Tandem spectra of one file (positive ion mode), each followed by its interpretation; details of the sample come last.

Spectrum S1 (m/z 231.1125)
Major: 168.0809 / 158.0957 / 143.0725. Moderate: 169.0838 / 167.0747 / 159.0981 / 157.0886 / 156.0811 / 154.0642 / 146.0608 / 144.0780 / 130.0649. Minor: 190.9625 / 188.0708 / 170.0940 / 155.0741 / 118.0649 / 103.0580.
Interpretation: Putatively Tetrahydroharman-3-carboxylic acid (C13H14N2O2, [M+H]+): CC1NC(C(=O)O)Cc2c1[nH]c1ccccc21. RT 1.7 min.
Peak assignments: 118.0649: C8H8N+ (loss of C5H7NO2); 130.0649: C9H8N+ indolylmethyl (quinolinium); 143.0725: C10H9N+•; 146.0608: C9H8NO+ (loss of C4H7NO); 154.0642: C11H8N+ (loss of C2H7NO2); 156.0811: C11H10N+ (loss of C2H5NO2); 157.0886: C11H11N+•; 158.0957: C11H12N+ (loss of C2H3NO2); 168.0809: C12H10N+ (loss of CH5NO2); 188.0708: C11H10NO2+ (loss of C2H5N)

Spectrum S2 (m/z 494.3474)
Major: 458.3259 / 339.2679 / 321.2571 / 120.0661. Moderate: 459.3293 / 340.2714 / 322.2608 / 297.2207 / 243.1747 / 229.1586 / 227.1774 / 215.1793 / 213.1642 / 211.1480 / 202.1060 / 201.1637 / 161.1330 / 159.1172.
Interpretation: [M+H]+ of Thr-DCA (C28H47NO6); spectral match. CC(O)C(NC(=O)CCC(C)C1CCC2C3CCC4CC(O)CCC4(C)C3CC(O)C12C)C(=O)O. RT 5.4 min.
Peak assignments: 120.0661: C4H10NO3+ (*NC(C(=O)O)C(C)O); 159.1172: C12H15+; 161.1330: C12H17+; 201.1637: C15H21+; 211.1480: C16H19+; 213.1642: C16H21+; 215.1793: C16H23+; 229.1586: C16H21O+; 243.1747: C17H23O+; 458.3259: C28H44NO4+ (loss of 2 H2O)

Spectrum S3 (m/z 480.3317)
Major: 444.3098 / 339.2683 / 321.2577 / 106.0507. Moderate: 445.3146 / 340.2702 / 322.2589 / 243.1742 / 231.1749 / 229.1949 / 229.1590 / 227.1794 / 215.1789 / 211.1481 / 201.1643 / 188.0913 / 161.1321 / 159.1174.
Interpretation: Ion C27H46NO6+, likely [M+H]+ of C27H45NO6; structure open. Likely class: Steroids and steroid derivatives. (p = 0.98). RT 5.2 min.
Peak assignments: 106.0507: C3H8NO3+; 159.1174: C12H15+; 161.1321: C12H17+; 188.0913: C8H14NO4+; 201.1643: C15H21+; 211.1481: C16H19+; 215.1789: C16H23+; 227.1794: C17H23+; 229.1590: C16H21O+; 229.1949: C17H25+; 231.1749: C16H23O+; 243.1742: C17H23O+; 321.2577: C24H33+ (loss of C3H13NO6); 339.2683: C24H35O+ (loss of C3H11NO5); 444.3098: C27H42NO4+ (loss of 2 H2O)

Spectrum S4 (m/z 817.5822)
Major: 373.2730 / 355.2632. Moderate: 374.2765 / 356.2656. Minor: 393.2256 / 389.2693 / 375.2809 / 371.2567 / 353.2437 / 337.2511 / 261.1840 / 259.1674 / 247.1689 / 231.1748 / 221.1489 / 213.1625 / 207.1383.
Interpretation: Composition C48H81O10+; not identified further. Likely class: Steroids and steroid derivatives. (p = 1.00). RT 4.7 min.
Possible structures for C24H40O5 [2M+H]+ (probability): cholic acid, CC(CCC(=O)O)C1CCC2C3C(O)CC4CC(O)CCC4(C)C3CC(O)C12C: 0.30; something else: 0.70
Peak assignments: 247.1689: C16H23O2+; 261.1840: C17H25O2+; 355.2632: C24H35O2+; 373.2730: C24H37O3+

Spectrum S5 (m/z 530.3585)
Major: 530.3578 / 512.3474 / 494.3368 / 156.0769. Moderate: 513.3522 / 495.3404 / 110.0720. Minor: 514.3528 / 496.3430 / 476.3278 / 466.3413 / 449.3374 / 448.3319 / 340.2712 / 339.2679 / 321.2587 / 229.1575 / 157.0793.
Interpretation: Neutral formula C30H47N3O5 ([M+H]+); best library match His-DCA, SMILES CC(CCC(=O)NC(Cc1c[nH]cn1)C(=O)O)C1CCC2C3CCC4CC(O)CCC4(C)C3CC(O)C12C. Ambiguous: His-CDCA (CC(CCC(=O)NC(Cc1c[nH]cn1)C(=O)O)C1CCC2C3C(O)CC4CC(O)CCC4(C)C3CCC12C) fits too. RT 4.7 min.
Peak assignments: 110.0720: C5H8N3+; 156.0769: C6H10N3O2+; 321.2587: C24H33+; 339.2679: C24H35O+ (loss of C6H13N3O4); 448.3319: C29H42N3O+ (loss of CH6O4); 466.3413: C29H44N3O2+ (loss of CH2O2 + H2O); 476.3278: C30H42N3O2+ (loss of 3 H2O); 494.3368: C30H44N3O3+ (loss of 2 H2O); 512.3474: C30H46N3O4+ (loss of H2O); 530.3578: precursor

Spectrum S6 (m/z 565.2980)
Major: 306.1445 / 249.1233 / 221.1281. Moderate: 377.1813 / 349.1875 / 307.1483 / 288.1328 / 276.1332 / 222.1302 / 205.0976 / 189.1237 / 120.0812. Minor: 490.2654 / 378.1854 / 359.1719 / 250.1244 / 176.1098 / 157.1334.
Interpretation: Ion C26H41N6O8+, likely [M+H]+ of C26H40N6O8; structure open. Likely class: Polypeptides. (p = 0.99). RT 3.1 min.
Peak assignments: 120.0812: C8H10N+; 157.1334: C8H17N2O+; 189.1237: C8H17N2O3+; 205.0976: C11H13N2O2+; 221.1281: C12H17N2O2+; 249.1233: C13H17N2O3+; 306.1445: C15H20N3O4+; 349.1875: C17H25N4O4+; 359.1719: C18H23N4O4+; 377.1813: C18H25N4O5+ (loss of C8H16N2O3); 490.2654: C24H36N5O6+ (loss of C2H5NO2)

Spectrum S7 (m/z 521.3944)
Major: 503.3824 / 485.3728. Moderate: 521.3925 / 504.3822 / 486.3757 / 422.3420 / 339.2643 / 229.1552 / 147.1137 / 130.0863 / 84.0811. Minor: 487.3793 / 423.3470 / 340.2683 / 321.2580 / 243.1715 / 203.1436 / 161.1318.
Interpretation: [M+H]+ of C30H52N2O5: Lys-DCA, CC(CCC(=O)NC(CCCCN)C(=O)O)C1CCC2C3CCC4CC(O)CCC4(C)C3CC(O)C12C, or an isomer much like it. Likely class: Steroids and steroid derivatives. (p = 0.94). RT 4.9 min.
Possible structures for C30H52N2O5 [M+H]+ (probability): Lys-DCA, CC(CCC(=O)NC(CCCCN)C(=O)O)C1CCC2C3CCC4CC(O)CCC4(C)C3CC(O)C12C: 0.15; CC(CCC(=O)NCCCCC(N)C(=O)O)C1CCC2C3CCC4CC(O)CCC4(C)C3CC(O)C12C: 0.03; something else: 0.82
Peak assignments: 84.0811: C5H10N+; 130.0863: C6H12NO2+; 147.1137: C6H15N2O2+; 229.1552: C11H21N2O3+; 339.2643: C19H35N2O3+ (loss of C11H18O2); 422.3420: C29H44NO+ (loss of CH9NO4); 485.3728: C30H49N2O3+ (loss of 2 H2O); 503.3824: C30H51N2O4+ (loss of H2O); 521.3925: precursor

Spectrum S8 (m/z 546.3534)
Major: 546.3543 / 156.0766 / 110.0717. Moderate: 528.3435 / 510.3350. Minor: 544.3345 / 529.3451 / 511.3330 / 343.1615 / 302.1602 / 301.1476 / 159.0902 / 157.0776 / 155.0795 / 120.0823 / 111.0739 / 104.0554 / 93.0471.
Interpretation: Ion C30H48N3O6+, likely [M+H]+ of C30H47N3O6; structure open. Likely class: Steroids and steroid derivatives. (p = 0.96). RT 4.0 min.
Possible structures for C30H47N3O6 [M+H]+ (probability): CC(CCC(=O)O)C1CCC2C3C(O)CC4CC(NC(Cc5cnc[nH]5)C(=O)O)CCC4(C)C3CC(O)C12C: 0.27; His-bMCA, CC(CCC(=O)NC(Cc1cnc[nH]1)C(=O)O)C1CCC2C3C(O)C(O)C4CC(O)CCC4(C)C3CCC12C (in silico): 0.06; something else: 0.67
Peak assignments: 110.0717: C5H8N3+; 156.0766: C6H10N3O2+; 528.3435: C30H46N3O5+ (loss of H2O); 546.3543: precursor

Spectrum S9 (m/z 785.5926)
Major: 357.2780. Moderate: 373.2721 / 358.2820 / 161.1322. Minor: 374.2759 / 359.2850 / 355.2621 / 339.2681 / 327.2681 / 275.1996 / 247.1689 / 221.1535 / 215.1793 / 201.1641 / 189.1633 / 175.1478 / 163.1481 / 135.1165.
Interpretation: Composition C48H81O8+; not identified further. Likely class: Steroids and steroid derivatives. (p = 1.00). RT 5.4 min.
Possible structures for C24H40O4 [2M+H]+ (probability): Deoxycholic acid, CC(CCC(=O)O)C1CCC2C3CCC4CC(O)CCC4(C)C3CC(O)C12C: 0.30; ChenoDeoxyCholic acid, CC(CCC(=O)O)C1CCC2C3C(O)CC4CC(O)CCC4(C)C3CCC12C: 0.13; Hyodeoxycholic acid, CC(CCC(=O)O)C1CCC2C3CC(O)C4CC(O)CCC4(C)C3CCC12C: 0.05; CC(CCC(=O)O)C1CCC2C3CCC4CC(O)CCC4(C)C3C(O)CC12C: 0.04; 1beta,3alpha-Dihydroxy-5beta-cholan-24-oic Acid, CC(CCC(=O)O)C1CCC2C3CCC4CC(O)CC(O)C4(C)C3CCC12C: 0.03; something else: 0.45
Peak assignments: 161.1322: C12H17+; 175.1478: C13H19+; 215.1793: C16H23+; 221.1535: C14H21O2+; 275.1996: C18H27O2+; 327.2681: C23H35O+; 339.2681: C24H35O+; 355.2621: C24H35O2+; 357.2780: C24H37O2+; 373.2721: C24H37O3+

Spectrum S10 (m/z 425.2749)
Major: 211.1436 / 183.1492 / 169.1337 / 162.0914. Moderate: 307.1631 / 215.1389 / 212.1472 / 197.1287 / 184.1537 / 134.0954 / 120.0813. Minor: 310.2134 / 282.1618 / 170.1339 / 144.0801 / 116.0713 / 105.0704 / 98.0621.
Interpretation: Ion C21H37N4O5+, likely [M+H]+ of C21H36N4O5; structure open. (p = 0.94). RT 3.3 min.
Possible structures for C21H36N4O5 [M+H]+ (probability): CC(C)CC(N)C(=O)N1CCCC1C(=O)NC(C(=O)N1CCCC1C(=O)O)C(C)C (in silico): 0.14; CCC(C)C(N)C(=O)N1CCCC1C(=O)NC(C(=O)N1CCCC1C(=O)O)C(C)C (in silico): 0.04; something else: 0.82
Peak assignments: 105.0704: C8H9+; 116.0713: C5H10NO2+; 120.0813: C8H10N+; 144.0801: C10H10N+; 162.0914: C10H12NO+; 169.1337: C9H17N2O+; 183.1492: C10H19N2O+; 197.1287: C10H17N2O2+; 211.1436: C11H19N2O2+; 215.1389: C10H19N2O3+; 310.2134: C16H28N3O3+ (loss of C5H9NO2)

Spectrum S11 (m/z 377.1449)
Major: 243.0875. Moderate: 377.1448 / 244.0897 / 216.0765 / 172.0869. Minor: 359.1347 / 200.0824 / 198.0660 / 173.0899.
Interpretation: Putatively Riboflavin (C17H20N4O6, [M+H]+): Cc1cc2nc3c(O)nc(=O)nc-3n(CC(O)C(O)C(O)CO)c2cc1C. RT 2.8 min.
Peak assignments: 172.0869: C10H10N3+; 198.0660: C11H8N3O+ (loss of C6H13NO5); 200.0824: C11H10N3O+ (loss of C6H11NO5); 243.0875: C12H11N4O2+ (*n1c2nc(=O)nc(O)c-2nc2cc(C)c(C)cc21); 359.1347: C17H19N4O5+ (loss of H2O); 377.1448: precursor

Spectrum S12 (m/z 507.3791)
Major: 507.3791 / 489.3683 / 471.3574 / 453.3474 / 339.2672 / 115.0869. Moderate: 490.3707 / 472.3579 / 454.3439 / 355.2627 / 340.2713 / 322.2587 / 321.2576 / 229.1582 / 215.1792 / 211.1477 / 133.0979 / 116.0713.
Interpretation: Ion C29H51N2O5+, likely [M+H]+ of C29H50N2O5; structure open. Likely class: Steroids and steroid derivatives. (p = 0.97). RT 4.7 min.
Possible structures for C29H50N2O5 [M+H]+ (probability): CC(CCC(=O)NC(CCCN)C(=O)O)C1CCC2C3C(O)CC4CCCCC4(C)C3CC(O)C12C (in silico): 0.05; Ornithine-DCA, CC(CCC(=O)NC(CCCN)C(=O)O)C1CCC2C3CCC4CC(O)CCC4(C)C3CC(O)C12C (in silico): 0.05; CC(CCC(=O)NCCCC(N)C(=O)O)C1CCC2C3CCC4CC(O)CCC4(C)C3CC(O)C12C (in silico): 0.03; something else: 0.87
Peak assignments: 115.0869: C5H11N2O+; 116.0713: C5H10NO2+; 133.0979: C5H13N2O2+; 211.1477: C16H19+; 215.1792: C16H23+; 229.1582: C16H21O+; 453.3474: C29H45N2O2+ (loss of 3 H2O); 471.3574: C29H47N2O3+ (loss of 2 H2O); 489.3683: C29H49N2O4+ (loss of H2O); 507.3791: precursor

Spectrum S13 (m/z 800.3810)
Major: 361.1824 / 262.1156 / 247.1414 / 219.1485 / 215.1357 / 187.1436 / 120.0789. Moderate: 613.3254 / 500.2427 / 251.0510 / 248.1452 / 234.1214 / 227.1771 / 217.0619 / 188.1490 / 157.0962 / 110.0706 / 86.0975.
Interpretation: No confident match or formula. RT 4.4 min.

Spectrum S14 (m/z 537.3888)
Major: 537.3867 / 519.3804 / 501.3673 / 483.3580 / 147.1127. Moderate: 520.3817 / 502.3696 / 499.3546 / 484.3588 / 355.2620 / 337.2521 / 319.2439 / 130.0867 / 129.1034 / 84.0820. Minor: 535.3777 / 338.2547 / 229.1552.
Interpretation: Ion C30H53N2O6+, likely [M+H]+ of C30H52N2O6; structure open. Likely class: Steroids and steroid derivatives. (p = 0.96). RT 3.9 min.
Peak assignments: 130.0867: C6H12NO2+; 147.1127: C6H15N2O2+; 229.1552: C11H21N2O3+; 483.3580: C30H47N2O3+ (loss of 3 H2O); 501.3673: C30H49N2O4+ (loss of 2 H2O); 519.3804: C30H51N2O5+ (loss of H2O); 537.3867: precursor

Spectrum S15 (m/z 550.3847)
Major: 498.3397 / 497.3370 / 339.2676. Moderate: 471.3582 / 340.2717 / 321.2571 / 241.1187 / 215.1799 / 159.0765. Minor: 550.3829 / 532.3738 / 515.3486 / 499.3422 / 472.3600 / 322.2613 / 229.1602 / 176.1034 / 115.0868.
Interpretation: Citrulline-DCA, C30H51N3O6, [M+H]+, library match (level 2). SMILES CC(CCC(=O)NC(CCCNC(N)=O)C(=O)O)C1CCC2C3CCC4CC(O)CCC4(C)C3CC(O)C12C. RT 5.1 min.
Peak assignments: 115.0868: C5H11N2O+; 159.0765: C6H11N2O3+ (*C(CCCNC(N)=O)C(=O)O); 176.1034: C6H14N3O3+ (*NC(CCCNC(N)=O)C(=O)O); 215.1799: C16H23+; 241.1187: C11H17N2O4+; 339.2676: C24H35O+; 471.3582: C29H47N2O3+ (loss of CH5NO3); 497.3370: C30H45N2O4+ (loss of 2 H2O + NH3); 515.3486: C30H47N2O5+ (loss of H2O + NH3); 532.3738: C30H50N3O5+ (loss of H2O); 550.3829: precursor

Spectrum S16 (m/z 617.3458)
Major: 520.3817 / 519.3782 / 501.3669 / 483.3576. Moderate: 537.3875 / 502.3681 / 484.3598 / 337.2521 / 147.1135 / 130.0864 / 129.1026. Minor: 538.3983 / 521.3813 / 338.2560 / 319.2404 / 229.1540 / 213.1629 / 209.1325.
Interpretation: Ion C30H53N2O9S+, likely [M+H]+ of C30H52N2O9S; structure open. (p = 0.99). RT 4.2 min.
Possible structures for C30H52N2O9S [M+H]+ (probability): CC(CCC(=O)NC(CCCCN)C(=O)O)C1CCC2C3C(O)CC4CC(OS(=O)(=O)O)CCC4(C)C3CC(O)C12C (in silico): 0.11; something else: 0.89
Peak assignments: 129.1026: C6H13N2O+; 130.0864: C6H12NO2+; 147.1135: C6H15N2O2+; 229.1540: C11H21N2O3+; 319.2404: C16H35N2O2S+; 519.3782: C30H51N2O5+ (loss of H2O4S); 537.3875: C30H53N2O6+ (loss of SO3)

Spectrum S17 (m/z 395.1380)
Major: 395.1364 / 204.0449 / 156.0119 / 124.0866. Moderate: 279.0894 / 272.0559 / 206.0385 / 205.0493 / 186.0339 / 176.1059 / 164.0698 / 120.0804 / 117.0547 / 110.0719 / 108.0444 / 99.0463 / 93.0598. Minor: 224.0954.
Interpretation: Ion C17H23N4O5S+, likely [M+H]+ of C17H22N4O5S; structure open. Likely class: Benzene and substituted derivatives. (p = 0.91). RT 2.7 min.
Possible structures for C17H22N4O5S [M+H]+ (probability): Cc1cc(C)nc(NS(=O)(=O)c2ccc(NC3CC(O)C(CO)O3)cc2)n1 (in silico): 0.17; something else: 0.83
Peak assignments: 108.0444: C6H6NO+; 110.0719: C5H8N3+; 117.0547: C5H9O3+; 120.0804: C8H10N+; 124.0866: C6H10N3+; 156.0119: C6H6NO2S+; 164.0698: C9H10NO2+; 206.0385: C9H8N3OS+ (loss of C8H15NO4); 224.0954: C8H18NO4S+ (loss of C9H5N3O); 272.0559: C14H10NO5+ (loss of C3H13N3S); 395.1364: precursor

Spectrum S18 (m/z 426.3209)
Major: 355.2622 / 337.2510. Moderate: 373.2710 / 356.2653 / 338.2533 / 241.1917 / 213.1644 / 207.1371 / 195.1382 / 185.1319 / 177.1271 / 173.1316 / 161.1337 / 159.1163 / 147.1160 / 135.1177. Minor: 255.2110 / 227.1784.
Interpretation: [M+NH4]+ of C24H40O5: cholic acid, CC(CCC(=O)O)C1CCC2C3C(O)CC4CC(O)CCC4(C)C3CC(O)C12C, or an isomer much like it. Likely class: Steroids and steroid derivatives. (p = 0.95). RT 4.9 min.
Possible structures for C24H40O5 [M+NH4]+ (probability): cholic acid, CC(CCC(=O)O)C1CCC2C3C(O)CC4CC(O)CCC4(C)C3CC(O)C12C: 0.44; Muricholic acid, CC(CCC(=O)O)C1CCC2C3C(O)C(O)C4CC(O)CCC4(C)C3CCC12C: 0.10; CC(CCC(=O)O)C1C(O)CC2C3C(O)CC4CCCCC4(C)C3CC(O)C21C: 0.07; CC(CCC(=O)O)C1CC(O)C2C3CCC4CC(O)CCC4(C)C3C(O)CC12C: 0.05; 1,3,12-Trihydroxycholan-24-oic acid, CC(CCC(=O)O)C1CCC2C3CCC4CC(O)CC(O)C4(C)C3CC(O)C12C: 0.04; something else: 0.30
Peak assignments: 135.1177: C10H15+; 147.1160: C11H15+; 159.1163: C12H15+; 173.1316: C13H17+; 177.1271: C12H17O+; 185.1319: C14H17+; 195.1382: C12H19O2+; 207.1371: C13H19O2+; 213.1644: C16H21+; 355.2622: C24H35O2+ (loss of H9NO3)

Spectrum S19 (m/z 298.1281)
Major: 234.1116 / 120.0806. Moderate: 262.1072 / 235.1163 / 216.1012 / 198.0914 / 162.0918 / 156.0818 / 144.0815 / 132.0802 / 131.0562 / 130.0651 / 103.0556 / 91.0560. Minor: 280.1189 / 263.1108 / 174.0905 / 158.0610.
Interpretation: Ion C14H20NO6+, likely [M+H]+ of C14H19NO6; structure open. Likely class: Carboxylic acids and derivatives. (p = 0.99). RT 0.5 min.
Possible structures for C14H19NO6 [M+H]+ (probability): O=C(O)C(Cc1ccccc1)NCC1(O)OCC(O)C1O: 0.28; O=CC(NC(Cc1ccccc1)C(=O)O)C(O)C(O)CO (in silico): 0.05; O=C(O)C(Cc1ccccc1)N=CC(O)C(O)C(O)CO (in silico): 0.03; something else: 0.64
Peak assignments: 120.0806: C8H10N+ (loss of C6H10O6); 130.0651: C9H8N+ (loss of C5H12O6); 132.0802: C9H10N+ (loss of C5H10O6); 144.0815: C10H10N+ (loss of C4H10O6); 158.0610: C10H8NO+ (loss of C4H12O5); 162.0918: C10H12NO+ (loss of C4H8O5); 174.0905: C11H12NO+ (loss of C3H8O5); 198.0914: C13H12NO+ (loss of CH8O5); 216.1012: C13H14NO2+ (loss of CH6O4); 234.1116: C13H16NO3+ (loss of CH2O2 + H2O); 262.1072: C14H16NO4+ (loss of 2 H2O); 280.1189: C14H18NO5+ (loss of H2O)

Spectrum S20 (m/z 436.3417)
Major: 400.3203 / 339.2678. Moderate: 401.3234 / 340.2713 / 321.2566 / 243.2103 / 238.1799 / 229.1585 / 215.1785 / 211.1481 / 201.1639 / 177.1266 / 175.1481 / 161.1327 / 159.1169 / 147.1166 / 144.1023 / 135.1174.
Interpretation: Ion C26H46NO4+, likely [M+H]+ of C26H45NO4; structure open. Likely class: Steroids and steroid derivatives. (p = 0.97). RT 5.3 min.
Possible structures for C26H45NO4 [M+H]+ (probability): CC(CCC(=O)OCCN)C1CCC2C3CCC4CC(O)CCC4(C)C3CC(O)C12C (in silico): 0.21; something else: 0.79
Peak assignments: 135.1174: C10H15+; 144.1023: C7H14NO2+; 147.1166: C11H15+; 159.1169: C12H15+; 161.1327: C12H17+; 175.1481: C13H19+; 177.1266: C12H17O+; 201.1639: C15H21+; 211.1481: C16H19+; 215.1785: C16H23+; 229.1585: C16H21O+; 238.1799: C14H24NO2+ (loss of C12H22O2); 243.2103: C18H27+ (loss of C8H19NO4); 321.2566: C24H33+ (loss of C2H13NO4); 339.2678: C24H35O+ (loss of C2H11NO3); 400.3203: C26H42NO2+ (loss of 2 H2O)

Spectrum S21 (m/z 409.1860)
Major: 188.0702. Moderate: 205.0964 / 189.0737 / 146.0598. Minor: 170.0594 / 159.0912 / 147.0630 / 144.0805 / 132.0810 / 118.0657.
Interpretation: Composition C22H25N4O4+; not identified further. (p = 0.99). RT 0.8 min.
Possible structures for C11H12N2O2 [2M+H]+ (probability): Tryptophan, NC(Cc1c[nH]c2ccccc12)C(=O)O: 0.30; something else: 0.70
Peak assignments: 144.0805: C10H10N+; 146.0598: C9H8NO+; 159.0912: C10H11N2+; 188.0702: C11H10NO2+; 205.0964: C11H13N2O2+

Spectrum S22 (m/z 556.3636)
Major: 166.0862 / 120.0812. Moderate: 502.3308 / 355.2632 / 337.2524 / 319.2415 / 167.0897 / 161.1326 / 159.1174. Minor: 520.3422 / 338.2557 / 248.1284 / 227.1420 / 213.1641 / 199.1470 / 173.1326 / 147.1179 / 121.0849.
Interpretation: [M+H]+ of C33H49NO6: Phe-CA, CC(CCC(=O)NC(Cc1ccccc1)C(=O)O)C1CCC2C3C(O)CC4CC(O)CCC4(C)C3CC(O)C12C, or an isomer much like it. Likely class: Steroids and steroid derivatives. (p = 0.96). RT 5.2 min.
Possible structures for C33H49NO6 [M+H]+ (probability): Phe-CA, CC(CCC(=O)NC(Cc1ccccc1)C(=O)O)C1CCC2C3C(O)CC4CC(O)CCC4(C)C3CC(O)C12C: 0.10; Phe-gMCA, CC(CCC(=O)NC(Cc1ccccc1)C(=O)O)C1CCC2C3C(O)C(O)C4CC(O)CCC4(C)C3CCC12C (in silico): 0.03; something else: 0.87
Peak assignments: 120.0812: C8H10N+; 159.1174: C12H15+; 161.1326: C12H17+; 166.0862: C9H12NO2+; 173.1326: C13H17+; 213.1641: C16H21+; 248.1284: C14H18NO3+; 319.2415: C24H31+; 337.2524: C24H33O+; 355.2632: C24H35O2+; 502.3308: C33H44NO3+ (loss of 3 H2O); 520.3422: C33H46NO4+ (loss of 2 H2O)

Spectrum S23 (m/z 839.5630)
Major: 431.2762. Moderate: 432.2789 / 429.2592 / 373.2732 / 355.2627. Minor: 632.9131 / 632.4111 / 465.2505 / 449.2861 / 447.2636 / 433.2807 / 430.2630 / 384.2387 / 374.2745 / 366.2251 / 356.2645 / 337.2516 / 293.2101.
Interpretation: Composition C48H80NaO10+; not identified further. Likely class: Steroids and steroid derivatives. (p = 1.00). RT 4.9 min.
Peak assignments: 355.2627: C24H35O2+; 373.2732: C24H37O3+; 429.2592: C33H33+; 431.2762: C24H40NaO5+

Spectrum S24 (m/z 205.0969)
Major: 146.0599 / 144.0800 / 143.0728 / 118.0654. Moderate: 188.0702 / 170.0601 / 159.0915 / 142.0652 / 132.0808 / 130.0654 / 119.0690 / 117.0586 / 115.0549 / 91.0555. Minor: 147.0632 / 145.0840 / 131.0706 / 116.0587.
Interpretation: Putatively Tryptophan (C11H12N2O2, [M+H]+): NC(Cc1c[nH]c2ccccc12)C(=O)O. Belongs to Organoheterocyclic compounds > Indoles and derivatives. RT 0.8 min.
Peak assignments: 115.0549: C9H7+ (loss of C2H6N2O2); 118.0654: C8H8N+ (*c1c[nH]c2ccccc12); 130.0654: C9H8N+ indolylmethyl (quinolinium); 132.0808: C9H10N+ (*Cc1c[nH]c2ccccc12); 142.0652: C10H8N+ (loss of CH5NO2); 143.0728: C10H9N+•; 144.0800: C10H10N+ (loss of CH3NO2); 146.0599: C9H8NO+ (loss of C2H5NO); 159.0915: C10H11N2+ tryptophan immonium; 170.0601: C11H8NO+ (loss of H2O + NH3); 188.0702: C11H10NO2+ (loss of NH3)

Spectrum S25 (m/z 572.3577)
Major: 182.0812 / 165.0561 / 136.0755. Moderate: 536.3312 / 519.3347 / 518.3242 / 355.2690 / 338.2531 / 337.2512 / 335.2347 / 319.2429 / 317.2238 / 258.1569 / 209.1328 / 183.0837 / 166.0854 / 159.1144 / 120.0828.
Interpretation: [M+H]+ of C33H49NO7: Tyr-CA, CC(CCC(=O)NC(Cc1ccc(O)cc1)C(=O)O)C1CCC2C3C(O)CC4CC(O)CCC4(C)C3CC(O)C12C, or an isomer much like it. Likely class: Steroids and steroid derivatives. (p = 0.92). RT 4.7 min.
Possible structures for C33H49NO7 [M+H]+ (probability): Tyr-CA, CC(CCC(=O)NC(Cc1ccc(O)cc1)C(=O)O)C1CCC2C3C(O)CC4CC(O)CCC4(C)C3CC(O)C12C: 0.40; CC(CCC(=O)NC(Cc1ccc(O)cc1)C(=O)O)C1C(O)CC2C3C(O)CC4CC(O)CCC4(C)C3CCC21C (in silico): 0.03; something else: 0.57
Peak assignments: 136.0755: C8H10NO+; 166.0854: C9H12NO2+; 182.0812: C9H12NO3+; 209.1328: C16H17+; 319.2429: C24H31+; 337.2512: C24H33O+; 338.2531: C16H36NO6+; 518.3242: C30H46O7+•; 519.3347: C33H45NO4+•

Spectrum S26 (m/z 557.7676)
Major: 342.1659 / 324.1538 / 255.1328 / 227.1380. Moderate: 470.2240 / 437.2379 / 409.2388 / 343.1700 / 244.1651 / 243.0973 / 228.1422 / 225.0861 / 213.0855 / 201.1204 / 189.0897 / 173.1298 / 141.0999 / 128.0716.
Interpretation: No annotation. RT 2.7 min.

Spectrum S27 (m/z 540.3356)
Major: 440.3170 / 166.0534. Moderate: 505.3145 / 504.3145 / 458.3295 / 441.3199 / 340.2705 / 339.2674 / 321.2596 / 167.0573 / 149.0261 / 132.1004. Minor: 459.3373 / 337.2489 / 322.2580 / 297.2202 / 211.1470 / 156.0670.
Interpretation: Ion C29H50NO6S+, likely [M+H]+ of C29H49NO6S; structure open. Likely class: Steroids and steroid derivatives. (p = 0.97). RT 5.2 min.
Possible structures for C29H49NO6S [M+H]+ (probability): CC(CCC(=O)NC(CCS(C)=O)C(=O)O)C1CCC2C3CCC4CC(O)CCC4(C)C3CC(O)C12C (in silico): 0.19; something else: 0.81
Peak assignments: 166.0534: C5H12NO3S+; 297.2202: C21H29O+; 322.2580: C16H36NO5+; 339.2674: C24H35O+; 440.3170: C28H42NO3+ (loss of CH8O3S); 458.3295: C25H48NO4S+ (loss of C4H2O2); 504.3145: C29H46NO4S+ (loss of 2 H2O)

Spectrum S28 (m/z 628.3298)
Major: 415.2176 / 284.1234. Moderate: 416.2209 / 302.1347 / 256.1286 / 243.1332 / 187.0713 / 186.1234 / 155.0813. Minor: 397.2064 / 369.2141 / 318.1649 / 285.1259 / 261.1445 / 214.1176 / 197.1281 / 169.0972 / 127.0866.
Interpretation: Ion C27H46N7O10+, likely [M+H]+ of C27H45N7O10; structure open. (p = 0.99). RT 2.8 min.
Possible structures for C27H45N7O10 [M+H]+ (probability): CCC(C)C(NC(=O)C(CCC(=O)O)NC(=O)CNC(=O)C1CCCN1C(=O)C(NC(=O)C(N)CC(N)=O)C(C)C)C(=O)O (in silico): 0.08; CC(C)CC(NC(=O)C(CCC(=O)O)NC(=O)CNC(=O)C1CCCN1C(=O)C(NC(=O)C(N)CC(N)=O)C(C)C)C(=O)O (in silico): 0.03; something else: 0.89
Peak assignments: 127.0866: C6H11N2O+; 155.0813: C7H11N2O2+; 186.1234: C8H16N3O2+; 187.0713: C7H11N2O4+; 197.1281: C10H17N2O2+; 243.1332: C11H19N2O4+; 256.1286: C11H18N3O4+; 261.1445: C11H21N2O5+; 284.1234: C12H18N3O5+; 397.2064: C17H33O10+; 415.2176: C18H31N4O7+

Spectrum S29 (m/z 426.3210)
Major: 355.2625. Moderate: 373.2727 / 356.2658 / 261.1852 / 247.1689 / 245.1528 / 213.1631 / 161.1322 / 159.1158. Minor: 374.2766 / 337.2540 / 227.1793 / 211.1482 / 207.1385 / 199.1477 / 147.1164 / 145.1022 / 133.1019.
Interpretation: [M+NH4]+ of C24H40O5. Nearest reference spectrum cholic acid, CC(CCC(=O)O)C1CCC2C3C(O)CC4CC(O)CCC4(C)C3CC(O)C12C; the fit is partial, so an isomer is as likely. Belongs to Steroids and steroid derivatives. RT 5.2 min.
Peak assignments: 133.1019: C10H13+; 145.1022: C11H13+; 147.1164: C11H15+; 159.1158: C12H15+; 161.1322: C12H17+; 199.1477: C15H19+; 213.1631: C16H21+; 227.1793: C17H23+ (loss of C7H21NO5); 337.2540: C24H33O+ (loss of H11NO4); 355.2625: C24H35O2+ (loss of H9NO3); 373.2727: C24H37O3+ (loss of 2 H2O + NH3)

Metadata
Organism or sample type: Mus musculus
Mass spectrometer: impact
Study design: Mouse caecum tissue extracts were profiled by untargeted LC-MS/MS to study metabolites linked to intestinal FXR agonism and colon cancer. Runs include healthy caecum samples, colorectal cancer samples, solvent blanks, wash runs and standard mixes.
Material: caecum tissue
Extract: methanol-water (1:1)
Method: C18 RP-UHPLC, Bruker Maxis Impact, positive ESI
Health: healthy
Data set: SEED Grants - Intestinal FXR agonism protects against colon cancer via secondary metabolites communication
